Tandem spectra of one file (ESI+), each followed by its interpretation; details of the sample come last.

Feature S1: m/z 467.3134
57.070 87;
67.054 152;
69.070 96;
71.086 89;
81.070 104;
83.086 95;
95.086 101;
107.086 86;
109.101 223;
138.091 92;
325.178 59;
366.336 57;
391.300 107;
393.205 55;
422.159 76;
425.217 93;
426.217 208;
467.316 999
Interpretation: Composition C28H44NaO4+; not identified further. Another ion of the same compound would help confirm this. Estimated probability 0.94. Elutes at 447 s.
Fragment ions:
  57.070 C4H9+
  67.054 C5H7+
  69.070 C5H9+
  71.086 C5H11+
  81.070 C6H9+
  83.086 C6H11+
  95.086 C7H11+
  107.086 C8H11+
  109.101 C8H13+
  325.178 C19H26NaO3+
  391.300 C28H39O+ (loss of H5NaO3)
  467.316 precursor

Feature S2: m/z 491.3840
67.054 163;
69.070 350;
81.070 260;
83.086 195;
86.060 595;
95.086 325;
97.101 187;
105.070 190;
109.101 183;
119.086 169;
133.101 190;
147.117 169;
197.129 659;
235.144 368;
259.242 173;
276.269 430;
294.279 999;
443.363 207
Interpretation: Composition C29H51N2O4+; not identified further. Estimated probability 0.95. Elutes at 457 s.
Fragment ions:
  67.054 C5H7+
  69.070 C5H9+
  81.070 C6H9+
  83.086 C6H11+
  86.060 C4H8NO+
  95.086 C7H11+
  97.101 C7H13+
  105.070 C8H9+
  109.101 C8H13+
  119.086 C9H11+
  133.101 C10H13+
  147.117 C11H15+
  197.129 C10H17N2O2+
  235.144 C13H19N2O2+
  259.242 C19H31+
  276.269 C19H34N+
  294.279 C19H36NO+
  443.363 C28H47N2O2+ (loss of CH4O2)

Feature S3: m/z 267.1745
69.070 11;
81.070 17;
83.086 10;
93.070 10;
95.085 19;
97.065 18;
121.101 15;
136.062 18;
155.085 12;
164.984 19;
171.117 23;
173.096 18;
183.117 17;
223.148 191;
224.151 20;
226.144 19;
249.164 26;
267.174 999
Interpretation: Composition C19H23O+; not identified further. Estimated probability 0.99. Elutes at 461 s.
Fragment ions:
  69.070 C5H9+
  81.070 C6H9+
  83.086 C6H11+
  93.070 C7H9+
  95.085 C7H11+
  97.065 C6H9O+
  121.101 C9H13+
  155.085 C12H11+
  171.117 C13H15+ (loss of C6H8O)
  173.096 C12H13O+ (loss of C7H10)
  183.117 C14H15+ (loss of C5H8O)
  223.148 C17H19+ (loss of C2H4O)
  249.164 C19H21+ (loss of H2O)
  267.174 precursor

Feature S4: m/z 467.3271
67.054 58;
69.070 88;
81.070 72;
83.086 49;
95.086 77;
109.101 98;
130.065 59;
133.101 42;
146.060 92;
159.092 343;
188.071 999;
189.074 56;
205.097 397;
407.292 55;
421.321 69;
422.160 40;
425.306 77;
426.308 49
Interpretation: Ion C29H43N2O3+, likely [M+H]+ of C29H42N2O3; structure open. Estimated probability 0.93. Elutes at 470 s.
Fragment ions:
  67.054 C5H7+
  69.070 C5H9+
  81.070 C6H9+
  83.086 C6H11+
  95.086 C7H11+
  109.101 C8H13+
  130.065 C9H8N+
  133.101 C10H13+
  146.060 C9H8NO+
  159.092 C10H11N2+
  188.071 C11H10NO2+
  205.097 C11H13N2O2+
  421.321 C28H41N2O+ (loss of CH2O2)
  425.306 C28H41O3+ (loss of CH2N2)

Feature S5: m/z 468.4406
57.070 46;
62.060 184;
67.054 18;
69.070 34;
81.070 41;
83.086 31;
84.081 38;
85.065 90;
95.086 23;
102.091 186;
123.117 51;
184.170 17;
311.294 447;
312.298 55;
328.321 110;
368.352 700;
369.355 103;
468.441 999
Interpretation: Ion C29H58NO3+, likely [M+H]+ of C29H57NO3; structure open. Estimated probability 0.95. Elutes at 490 s.
Fragment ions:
  57.070 C4H9+
  62.060 C2H8NO+
  69.070 C5H9+
  81.070 C6H9+
  83.086 C6H11+
  84.081 C5H10N+
  85.065 C5H9O+
  102.091 C5H12NO+
  123.117 C9H15+
  311.294 C20H39O2+
  328.321 C20H42NO2+
  368.352 C23H46NO2+
  468.441 precursor
Candidates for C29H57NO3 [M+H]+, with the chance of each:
  CCCCCCCCCCCCCCCCCC(=O)OCCN1C(C)(C)CC(O)CC1(C)C: 0.49
  something else: 0.51

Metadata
Source: Alternaria
Acquired on: Q Exactive
Study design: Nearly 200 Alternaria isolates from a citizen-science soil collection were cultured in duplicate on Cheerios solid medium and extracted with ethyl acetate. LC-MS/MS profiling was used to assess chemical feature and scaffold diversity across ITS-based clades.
Run details: extract: ethyl acetate; method: C18 reverse phase, positive ESI, Q Exactive; material: fungal culture extract; time: 3 weeks
Data set: Chemical and Genetic Fungal Diversity
